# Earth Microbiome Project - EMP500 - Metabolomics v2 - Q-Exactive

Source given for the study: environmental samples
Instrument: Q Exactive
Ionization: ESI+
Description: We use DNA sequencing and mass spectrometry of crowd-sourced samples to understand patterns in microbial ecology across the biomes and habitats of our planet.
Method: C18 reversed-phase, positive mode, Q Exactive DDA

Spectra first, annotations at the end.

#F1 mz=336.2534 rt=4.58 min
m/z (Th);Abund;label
55.055;9.1;C4H7+
67.055;29.8;C5H7+
69.070;9.4;C5H9+
79.054;24.2;C6H7+
81.070;33.7;C6H9+
91.054;27.9;C7H7+
93.070;29.1;C7H9+
95.086;29.7;C7H11+
105.070;24.9;C8H9+
107.086;17.4;C8H11+
109.101;10.8;C8H13+
117.070;14.2;C9H9+
119.086;17.1;C9H11+
121.101;12.7;C9H13+
131.086;19.5;C10H11+
133.101;12.9;C10H13+
145.101;15.6;C11H13+
147.117;7.7;C11H15+
159.117;13.4;C12H15+
274.253;6.8;C19H32N+
318.244;12.3;
336.254;100.0;C20H34NO3+ precursor
#F2 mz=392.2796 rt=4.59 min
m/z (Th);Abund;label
55.055;7.1;C4H7+
67.055;14.8;C5H7+
69.070;8.2;C5H9+
70.065;7.2;C4H8N+
79.054;18.9;C6H7+
81.070;19.7;C6H9+
91.054;10.0;C7H7+
93.070;23.4;C7H9+
95.085;14.4;C7H11+
96.081;6.8;C6H10N+
105.070;16.2;C8H9+
107.086;21.0;C8H11+
119.085;12.5;C9H11+
121.101;8.8;C9H13+
131.086;8.0;C10H11+
133.065;6.6;C9H9O+
133.101;7.9;C10H13+
135.116;12.3;C10H15+
145.101;7.6;C11H13+
147.081;12.6;C10H11O+
270.085;10.3;
374.268;100.0;C23H36NO3+
#F3 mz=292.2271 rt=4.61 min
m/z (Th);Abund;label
67.055;36.1;C5H7+
69.070;16.5;C5H9+
79.054;26.9;C6H7+
81.070;46.8;C6H9+
91.054;35.2;C7H7+
93.070;29.6;C7H9+
95.086;44.0;C7H11+
105.070;30.1;C8H9+
107.049;68.4;C7H7O+
107.086;17.5;C8H11+
117.070;20.3;C9H9+
119.086;18.9;C9H11+
121.101;16.6;C9H13+
131.086;45.4;C10H11+
133.065;33.0;C9H9O+
133.101;17.0;C10H13+
145.065;18.8;C10H9O+
145.101;24.0;C11H13+
147.080;16.0;C10H11O+
180.175;100.0;C12H22N+
274.216;36.0;C18H28NO+
292.227;55.2;C18H30NO2+ precursor
#F4 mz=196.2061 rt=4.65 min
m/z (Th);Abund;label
55.055;29.8;C4H7+
57.070;2.9;
67.055;57.7;C5H7+
69.070;39.4;C5H9+
79.054;6.9;C6H7+
81.070;94.7;C6H9+
83.086;15.7;C6H11+
93.070;4.1;C7H9+
95.086;89.7;C7H11+
97.101;14.5;C7H13+
109.101;31.8;C8H13+
123.117;11.0;C9H15+
196.206;100.0;C13H26N+ precursor
#F5 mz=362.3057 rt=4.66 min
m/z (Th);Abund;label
58.066;12.6;C3H8N+
67.055;4.6;C5H7+
79.054;4.1;C6H7+
81.070;4.7;C6H9+
91.054;62.8;C7H7+
93.070;2.5;
95.086;2.8;C7H11+
105.070;3.0;C8H9+
113.096;3.1;C7H13O+
135.067;2.3;
142.123;16.7;C8H16NO+
144.138;6.0;C8H18NO+
234.185;45.9;C15H24NO+
248.201;3.4;C16H26NO+
254.248;4.3;C16H32NO+
257.103;3.5;
270.243;15.4;C16H32NO2+
326.305;4.9;
341.136;3.8;
342.139;2.2;
344.317;6.0;
362.304;100.0;C23H40NO2+ precursor
#F6 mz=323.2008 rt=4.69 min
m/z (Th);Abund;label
79.054;9.4;C6H7+
81.070;9.1;C6H9+
91.054;9.9;C7H7+
93.070;10.4;C7H9+
95.086;9.5;C7H11+
105.070;10.8;C8H9+
129.070;13.7;C10H9+
131.086;9.1;C10H11+
143.086;11.6;C11H11+
155.086;9.7;C12H11+
167.086;15.5;C13H11+
181.101;15.8;C14H13+
183.117;9.1;C14H15+
193.101;10.1;C15H13+
195.117;14.1;C15H15+
207.117;11.3;C16H15+
209.132;12.5;C16H17+
221.133;9.3;C17H17+
263.179;20.1;C20H23+
287.179;10.2;C22H23+
305.190;19.8;C22H25O+
323.201;100.0;C22H27O2+ precursor
#F7 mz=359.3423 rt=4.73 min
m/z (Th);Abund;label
55.055;20.9;C4H7+
67.055;61.0;C5H7+
69.070;25.2;C5H9+
79.054;59.6;C6H7+
81.070;68.5;C6H9+
91.054;69.8;C7H7+
93.070;69.6;C7H9+
95.086;66.2;C7H11+
105.070;46.9;C8H9+
107.086;36.6;C8H11+
109.101;21.6;C8H13+
117.070;36.0;C9H9+
119.086;41.4;C9H11+
121.101;28.3;C9H13+
129.070;22.8;C10H9+
131.086;63.0;C10H11+
133.101;38.0;C10H13+
143.086;22.6;C11H11+
145.101;46.1;C11H13+
159.117;26.5;C12H15+
342.316;84.3;C24H40N+
359.342;100.0;C24H43N2+ precursor
#F8 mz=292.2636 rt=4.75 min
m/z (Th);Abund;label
55.055;23.2;C4H7+
67.055;77.8;C5H7+
69.070;29.7;C5H9+
79.054;69.2;C6H7+
81.070;94.8;C6H9+
91.054;100.0;C7H7+
93.070;70.8;C7H9+
95.086;70.8;C7H11+
105.070;73.1;C8H9+
107.085;39.2;C8H11+
109.101;19.4;C8H13+
117.070;57.6;C9H9+
119.086;60.6;C9H11+
121.101;25.0;C9H13+
131.085;66.9;C10H11+
133.101;35.2;C10H13+
145.101;58.8;C11H13+
147.117;19.7;C11H15+
159.117;64.9;C12H15+
173.132;19.6;
274.253;71.0;C19H32N+
292.263;42.3;C19H34NO+ precursor
#F9 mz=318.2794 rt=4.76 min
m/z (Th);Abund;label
58.066;19.6;C3H8N+
91.054;59.5;C7H7+
226.217;33.9;C14H28NO+
318.279;100.0;C21H36NO+ precursor
#F10 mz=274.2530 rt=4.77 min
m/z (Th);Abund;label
55.055;4.8;C4H7+
67.055;16.6;C5H7+
69.070;6.5;C5H9+
79.054;14.3;C6H7+
81.070;21.4;C6H9+
91.054;18.3;C7H7+
93.070;14.5;C7H9+
95.086;16.1;C7H11+
105.070;17.2;C8H9+
107.086;9.4;C8H11+
109.101;4.4;C8H13+
117.070;14.0;C9H9+
119.086;14.3;C9H11+
121.101;7.3;C9H13+
131.086;16.1;C10H11+
133.101;10.0;C10H13+
145.101;19.1;C11H13+
147.117;5.8;C11H15+
159.117;20.0;C12H15+
161.133;5.6;C12H17+
173.132;7.4;C13H17+
274.253;100.0;C19H32N+ precursor
#F11 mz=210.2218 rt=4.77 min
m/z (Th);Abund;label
55.055;16.6;C4H7+
56.050;1.1;
57.070;2.2;C4H9+
58.066;1.0;
67.055;28.7;C5H7+
69.070;25.7;C5H9+
70.065;2.3;C4H8N+
79.054;2.8;C6H7+
81.070;35.5;C6H9+
83.086;12.0;C6H11+
84.081;0.9;
93.070;1.9;C7H9+
95.086;40.2;C7H11+
97.101;7.2;C7H13+
109.101;13.4;C8H13+
111.117;1.5;
123.117;3.0;C9H15+
137.133;0.9;
168.175;1.0;
210.222;100.0;C14H28N+ precursor
#F12 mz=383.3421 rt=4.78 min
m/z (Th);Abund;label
67.055;27.3;C5H7+
70.065;12.4;C4H8N+
79.054;29.2;C6H7+
81.070;33.5;C6H9+
91.054;28.5;C7H7+
93.070;43.4;C7H9+
95.086;23.2;C7H11+
96.081;47.5;C6H10N+
105.070;30.7;C8H9+
107.086;32.8;C8H11+
117.070;10.3;C9H9+
119.086;20.8;C9H11+
121.101;9.0;C9H13+
131.086;16.7;C10H11+
133.101;14.2;C10H13+
143.086;7.9;C11H11+
145.101;15.0;C11H13+
157.101;9.0;C12H13+
159.117;7.8;C12H15+
178.159;13.4;C12H20N+
366.316;29.6;C26H40N+
383.342;100.0;C26H43N2+ precursor
#F13 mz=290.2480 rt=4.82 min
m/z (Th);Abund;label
67.055;31.4;C5H7+
69.070;14.5;C5H9+
71.049;12.2;C4H7O+
79.054;26.0;C6H7+
81.070;47.1;C6H9+
91.054;39.1;C7H7+
93.070;36.2;C7H9+
95.086;42.9;C7H11+
97.065;21.8;C6H9O+
105.070;26.0;C8H9+
107.086;22.9;C8H11+
109.101;12.9;C8H13+
117.070;24.3;C9H9+
119.086;25.1;C9H11+
121.101;21.2;C9H13+
131.085;33.7;C10H11+
133.101;26.8;C10H13+
135.117;17.3;C10H15+
145.101;24.2;C11H13+
147.117;12.2;C11H15+
159.117;13.5;C12H15+
290.248;100.0;C19H32NO+ precursor
#F14 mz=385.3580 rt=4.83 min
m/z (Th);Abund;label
67.055;65.8;C5H7+
69.070;17.4;C5H9+
79.054;65.9;C6H7+
81.070;72.5;C6H9+
91.054;75.6;C7H7+
93.070;73.9;C7H9+
95.086;62.5;C7H11+
105.070;50.3;C8H9+
107.086;33.8;C8H11+
117.070;37.4;C9H9+
119.086;46.9;C9H11+
121.101;29.1;C9H13+
129.070;20.2;C10H9+
131.086;51.3;C10H11+
133.101;30.2;C10H13+
143.086;22.9;C11H11+
145.101;38.3;C11H13+
157.101;18.3;C12H13+
159.117;21.1;C12H15+
171.117;21.8;C13H15+
368.331;78.6;C26H42N+
385.358;100.0;C26H45N2+ precursor
#F15 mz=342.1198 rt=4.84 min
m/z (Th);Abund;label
135.044;6.7;C8H7O2+
135.066;12.7;C6H7N4+
152.045;2.3;
220.083;100.0;C9H10N5O2+
257.103;2.2;
342.119;95.2;C16H16N5O4+ precursor
#F16 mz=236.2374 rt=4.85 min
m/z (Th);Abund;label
55.055;11.8;C4H7+
56.050;2.8;C3H6N+
57.070;2.1;
67.055;49.3;C5H7+
69.070;19.6;C5H9+
70.065;2.0;
79.054;21.6;C6H7+
81.070;63.0;C6H9+
83.086;9.9;C6H11+
91.054;4.3;C7H7+
93.070;28.0;C7H9+
95.086;49.9;C7H11+
97.101;3.4;C7H13+
107.086;13.7;C8H11+
109.101;19.7;C8H13+
121.101;13.7;C9H13+
123.117;8.4;C9H15+
135.117;7.7;C10H15+
137.133;2.4;
149.133;3.2;C11H17+
163.148;1.8;
236.237;100.0;C16H30N+ precursor
#F17 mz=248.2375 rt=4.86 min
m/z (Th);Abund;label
55.055;5.5;C4H7+
56.050;4.9;C3H6N+
67.055;23.5;C5H7+
69.070;7.9;C5H9+
79.054;16.8;C6H7+
81.070;28.5;C6H9+
83.086;5.3;C6H11+
91.054;15.8;C7H7+
93.070;29.6;C7H9+
95.086;27.1;C7H11+
105.070;26.4;C8H9+
107.086;21.6;C8H11+
109.101;12.2;C8H13+
119.086;12.9;C9H11+
121.101;26.2;C9H13+
133.101;28.8;C10H13+
135.117;33.5;C10H15+
147.117;9.7;C11H15+
149.133;22.2;C11H17+
161.132;4.9;C12H17+
231.211;8.7;C17H27+
248.237;100.0;C17H30N+ precursor
#F18 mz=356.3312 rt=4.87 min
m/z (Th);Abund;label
55.055;15.6;C4H7+
67.055;60.0;C5H7+
69.070;16.4;C5H9+
79.054;44.5;C6H7+
81.070;59.2;C6H9+
83.086;11.5;C6H11+
91.054;39.5;C7H7+
93.070;49.8;C7H9+
95.086;53.3;C7H11+
105.070;30.1;C8H9+
107.085;26.2;C8H11+
109.101;15.4;C8H13+
117.070;16.1;C9H9+
119.086;23.7;C9H11+
121.101;20.7;C9H13+
131.086;24.4;C10H11+
133.101;18.1;C10H13+
135.117;11.4;C10H15+
145.101;19.3;C11H13+
147.117;8.6;C11H15+
159.117;11.5;C12H15+
356.331;100.0;C25H42N+ precursor
#F19 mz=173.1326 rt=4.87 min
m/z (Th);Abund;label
67.055;3.0;C5H7+
79.054;4.8;C6H7+
81.070;5.1;C6H9+
91.054;11.1;C7H7+
93.070;5.9;C7H9+
95.086;3.4;C7H11+
105.070;8.3;C8H9+
107.085;2.3;C8H11+
117.070;13.6;C9H9+
119.086;4.8;C9H11+
129.070;1.4;
131.085;43.7;C10H11+
132.094;1.0;
145.101;13.1;C11H13+
171.117;1.4;
173.132;100.0;C13H17+ precursor
#F20 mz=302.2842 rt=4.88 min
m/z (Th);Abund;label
67.055;27.0;C5H7+
69.070;7.5;C5H9+
79.054;15.6;C6H7+
81.070;31.0;C6H9+
91.054;14.8;C7H7+
93.070;21.3;C7H9+
95.086;30.9;C7H11+
105.070;14.6;C8H9+
107.085;17.3;C8H11+
109.101;12.3;C8H13+
119.085;13.5;C9H11+
121.101;17.5;C9H13+
131.085;14.9;C10H11+
133.101;13.3;C10H13+
135.117;12.3;C10H15+
145.101;15.4;C11H13+
147.117;13.0;C11H15+
159.117;11.7;C12H15+
161.132;8.0;C12H17+
173.133;6.9;C13H17+
175.148;8.7;C13H19+
302.284;100.0;C21H36N+ precursor
#F21 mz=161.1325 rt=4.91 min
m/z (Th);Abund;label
55.055;0.8;
67.055;8.4;C5H7+
69.070;1.7;C5H9+
79.054;13.0;C6H7+
81.070;11.9;C6H9+
83.086;0.7;
91.054;14.0;C7H7+
93.070;8.8;C7H9+
95.049;0.6;
95.086;7.4;C7H11+
105.070;15.5;C8H9+
107.086;1.8;C8H11+
117.070;0.7;
119.086;20.3;C9H11+
133.101;22.6;C10H13+
159.117;1.7;
161.132;100.0;C12H17+ precursor
#F22 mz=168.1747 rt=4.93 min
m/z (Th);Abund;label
55.055;16.9;C4H7+
56.050;6.1;C3H6N+
67.055;45.5;C5H7+
69.070;24.9;C5H9+
70.065;2.5;
72.081;2.2;
79.054;4.3;C6H7+
81.070;64.1;C6H9+
83.086;13.5;C6H11+
84.081;5.8;C5H10N+
86.096;2.1;
95.086;100.0;C7H11+
98.096;3.1;
109.101;32.4;C8H13+
168.175;72.3;C11H22N+ precursor
#F23 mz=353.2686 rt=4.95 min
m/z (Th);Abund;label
67.055;34.8;C5H7+
69.070;17.0;C5H9+
79.054;27.0;C6H7+
81.070;37.8;C6H9+
91.054;31.6;C7H7+
93.070;25.8;C7H9+
95.086;28.5;C7H11+
105.070;21.9;C8H9+
107.086;24.8;C8H11+
117.070;15.8;C9H9+
121.101;22.2;C9H13+
131.086;19.5;C10H11+
135.067;13.6;
139.112;15.6;C9H15O+
149.096;21.7;C10H13O+
151.112;95.8;C10H15O+
177.127;14.7;C12H17O+
257.104;21.8;
261.221;18.5;C18H29O+
279.232;19.5;C18H31O2+
341.136;23.4;
353.270;100.0;C21H37O4+ precursor
#F24 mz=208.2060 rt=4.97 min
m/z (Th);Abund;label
55.055;11.6;C4H7+
56.050;13.1;C3H6N+
67.055;53.7;C5H7+
69.070;12.0;C5H9+
79.054;22.3;C6H7+
81.070;56.9;C6H9+
83.086;6.9;C6H11+
84.081;4.9;C5H10N+
91.054;4.1;C7H7+
93.070;32.7;C7H9+
95.086;85.7;C7H11+
97.101;3.0;
98.096;5.6;C6H12N+
107.086;23.6;C8H11+
109.101;68.8;C8H13+
112.112;5.4;C7H14N+
121.101;18.7;C9H13+
123.117;5.8;C9H15+
135.117;16.8;C10H15+
149.133;7.3;C11H17+
191.179;3.6;C14H23+
208.206;100.0;C14H26N+ precursor
#F25 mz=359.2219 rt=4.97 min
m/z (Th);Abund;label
67.055;52.1;C5H7+
69.070;38.0;C5H9+
79.054;60.4;C6H7+
81.070;64.0;C6H9+
91.054;56.8;C7H7+
93.070;65.6;C7H9+
95.086;59.6;C7H11+
105.070;46.6;C8H9+
107.049;33.9;C7H7O+
107.086;41.6;C8H11+
117.070;55.8;C9H9+
119.086;50.9;C9H11+
121.101;34.2;C9H13+
129.070;39.6;C10H9+
131.085;49.2;C10H11+
135.080;36.2;C9H11O+
143.086;39.6;C11H11+
145.101;39.4;C11H13+
157.101;41.2;C12H13+
323.200;51.9;C22H27O2+
341.211;77.7;C22H29O3+
359.222;100.0;C22H31O4+ precursor

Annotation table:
F1 (336.2534): Composition C20H34NO3+; not identified further.
F2 (392.2796): Composition C23H38NO4+; not identified further.
F3 (292.2271): Composition C18H30NO2+; not identified further.
F4 (196.2061): Composition C13H26N+; not identified further.
F5 (362.3057): Composition C23H40NO2+; not identified further. Likely class: Benzene and substituted derivatives.
F6 (323.2008): Composition C22H27O2+; not identified further.
F7 (359.3423): Likely formula C24H42N2 ([M+H]+, ion C24H43N2+).
F8 (292.2636): Composition C19H34NO+; not identified further.
F9 (318.2794): Likely formula C21H36NO ([M]+, ion C21H36NO+). Likely class: Benzene and substituted derivatives.
Ranked candidates for C21H36NO [M]+: 23% CC(=O)CCCCCCCCCC[N+](C)(C)Cc1ccccc1 (in silico); 77% none of these
F10 (274.2530): Composition C19H32N+; not identified further.
F11 (210.2218): Composition C14H28N+; not identified further.
F12 (383.3421): Likely formula C26H42N2 ([M+H]+, ion C26H43N2+).
F13 (290.2480): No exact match. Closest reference: Dihydrotestosterone, CC12CCC3C(CCC4CC(=O)CCC43C)C1CCC2O ([M+H]+ 291.2319), shifted by -0.9840 (+HN -O). Likely C19H31NO, observed as [M+H]+. Reads as O replaced by NH (such as acid to amide).
F14 (385.3580): Likely formula C26H44N2 ([M+H]+, ion C26H45N2+).
F15 (342.1198): Likely formula C16H15N5O4 ([M+H]+, ion C16H16N5O4+).
Ranked candidates for C16H15N5O4 [M+H]+: 45% clathridine A, CN1C(=O)N=C(Nc2nc(Cc3ccc4c(c3)OCO4)cn2C)C1=O; 20% CNC1=NC(=Nc2nc(Cc3ccc4c(c3)OCO4)cn2C)C(=O)O1; 35% none of these
F16 (236.2374): Composition C16H30N+; not identified further.
F17 (248.2375): Composition C17H30N+; not identified further.
F18 (356.3312): Best ion formula, uncertain: C25H42N+.
F19 (173.1326): Composition C13H17+; not identified further.
F20 (302.2842): Composition C21H36N+; not identified further.
F21 (161.1325): Composition C12H17+; not identified further.
F22 (168.1747): Composition C11H22N+; not identified further.
F23 (353.2686): Composition C21H37O4+; not identified further.
F24 (208.2060): Likely formula C14H25N ([M+H]+, ion C14H26N+).
F25 (359.2219): Likely formula C22H30O4 ([M+H]+, ion C22H31O4+).
Ranked candidates for C22H30O4 [M+H]+: 19% Canrenoic acid, CC12CCC(=O)C=C1C=CC1C2CCC2(C)C1CCC2(O)CCC(=O)O; 81% none of these
